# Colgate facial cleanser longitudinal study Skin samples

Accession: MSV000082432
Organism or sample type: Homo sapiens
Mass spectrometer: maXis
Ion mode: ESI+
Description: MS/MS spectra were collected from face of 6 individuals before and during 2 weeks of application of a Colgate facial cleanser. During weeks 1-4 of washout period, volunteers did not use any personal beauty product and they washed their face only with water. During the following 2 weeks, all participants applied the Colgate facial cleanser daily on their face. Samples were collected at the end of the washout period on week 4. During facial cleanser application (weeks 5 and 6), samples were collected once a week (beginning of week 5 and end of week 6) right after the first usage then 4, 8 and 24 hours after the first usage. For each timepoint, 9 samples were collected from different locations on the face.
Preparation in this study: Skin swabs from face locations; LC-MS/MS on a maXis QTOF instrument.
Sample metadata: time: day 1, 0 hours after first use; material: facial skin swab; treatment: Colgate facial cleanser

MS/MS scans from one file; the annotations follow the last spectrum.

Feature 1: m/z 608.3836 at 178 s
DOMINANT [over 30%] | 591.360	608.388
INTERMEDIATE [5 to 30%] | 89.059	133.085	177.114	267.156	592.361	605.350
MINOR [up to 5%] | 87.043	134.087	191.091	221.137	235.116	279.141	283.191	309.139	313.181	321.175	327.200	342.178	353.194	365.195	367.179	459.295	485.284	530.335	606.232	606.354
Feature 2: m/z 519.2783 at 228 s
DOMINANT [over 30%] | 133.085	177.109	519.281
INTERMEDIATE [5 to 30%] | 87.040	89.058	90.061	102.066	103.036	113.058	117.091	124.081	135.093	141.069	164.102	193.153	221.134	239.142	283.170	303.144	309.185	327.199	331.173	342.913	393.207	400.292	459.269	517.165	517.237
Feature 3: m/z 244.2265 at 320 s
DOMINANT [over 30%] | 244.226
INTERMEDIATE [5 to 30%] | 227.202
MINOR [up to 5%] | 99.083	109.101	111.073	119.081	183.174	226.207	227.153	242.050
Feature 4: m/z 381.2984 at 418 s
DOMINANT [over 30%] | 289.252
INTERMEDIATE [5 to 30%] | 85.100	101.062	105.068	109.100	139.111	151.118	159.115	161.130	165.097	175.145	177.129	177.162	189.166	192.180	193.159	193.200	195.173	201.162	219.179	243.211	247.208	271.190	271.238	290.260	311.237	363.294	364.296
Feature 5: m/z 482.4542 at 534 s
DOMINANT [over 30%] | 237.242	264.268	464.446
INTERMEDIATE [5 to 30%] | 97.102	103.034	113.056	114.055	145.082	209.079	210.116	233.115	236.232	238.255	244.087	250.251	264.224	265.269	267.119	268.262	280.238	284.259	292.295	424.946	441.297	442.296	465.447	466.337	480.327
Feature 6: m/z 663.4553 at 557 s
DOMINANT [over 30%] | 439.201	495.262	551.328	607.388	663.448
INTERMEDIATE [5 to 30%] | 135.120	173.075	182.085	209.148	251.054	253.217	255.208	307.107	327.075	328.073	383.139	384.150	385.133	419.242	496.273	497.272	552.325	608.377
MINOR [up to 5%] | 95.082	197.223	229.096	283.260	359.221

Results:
1 (608.3836): Composition C26H58NO14+; not identified further. Likely class: Organooxygen compounds.
Peak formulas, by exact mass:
  87.043 C4H7O2+
  89.059 C4H9O2+
  133.085 C6H13O3+
  191.091 C8H15O5+
  221.137 C10H21O5+
  235.116 C10H19O6+
  267.156 C15H23O4+
  283.191 C16H27O4+
  313.181 C20H25O3+
  327.200 C14H31O8+
  459.295 C24H43O8+
  591.360 C26H55O14+
  608.388 C26H58NO14+ precursor
2 (519.2783): Composition C25H43O11+; not identified further.
Peak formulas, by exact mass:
  89.058 C4H9O2+
  117.091 C6H13O2+
  133.085 C6H13O3+
  141.069 C11H9+
  221.134 C17H17+
  239.142 C17H19O+
  283.170 C19H23O2+
  303.144 C14H23O7+
  327.199 C14H31O8+
  331.173 C16H27O7+
  519.281 C25H43O11+ precursor
Possible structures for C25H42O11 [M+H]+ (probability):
  O=Cc1ccc(OCCOCCOCCOCCOCCOCCOCCOCCOCCO)cc1: 0.14
  other: 0.86
3 (244.2265): Composition C14H30NO2+; not identified further.
Peak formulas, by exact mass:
  109.101 C8H13+
  183.174 C12H23O+
  227.202 C14H27O2+
  244.226 C14H30NO2+ precursor
4 (381.2984): Composition C23H41O4+; not identified further.
Peak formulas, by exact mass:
  85.100 C6H13+
  109.100 C8H13+
  139.111 C9H15O+
  159.115 C12H15+
  193.159 C13H21O+
  195.173 C13H23O+
  201.162 C15H21+
  271.190 C15H27O4+
  289.252 C20H33O+
  311.237 C22H31O+
5 (482.4542): [M+H]+ of Cer 18:1;O2/12:0, C30H59NO3 (rule-based lipid annotation).
Peak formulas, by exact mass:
  97.102 C7H13+
  114.055 C5H8NO2+
  250.251 C17H32N+
  264.268 C18H34N+
  268.262 C17H34NO+
  284.259 C17H34NO2+
  464.446 C30H58NO2+
6 (663.4553): Composition C42H64O4P+; not identified further. Likely class: Organic phosphoric acids and derivatives.
Peak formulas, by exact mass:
  255.208 C19H27+
  307.107 C16H20O4P+
  327.075 C18H16O4P+
  383.139 C22H24O4P+
  439.201 C26H32O4P+
  495.262 C30H40O4P+
  551.328 C34H48O4P+
  607.388 C38H56O4P+
  663.448 C42H64O4P+ precursor
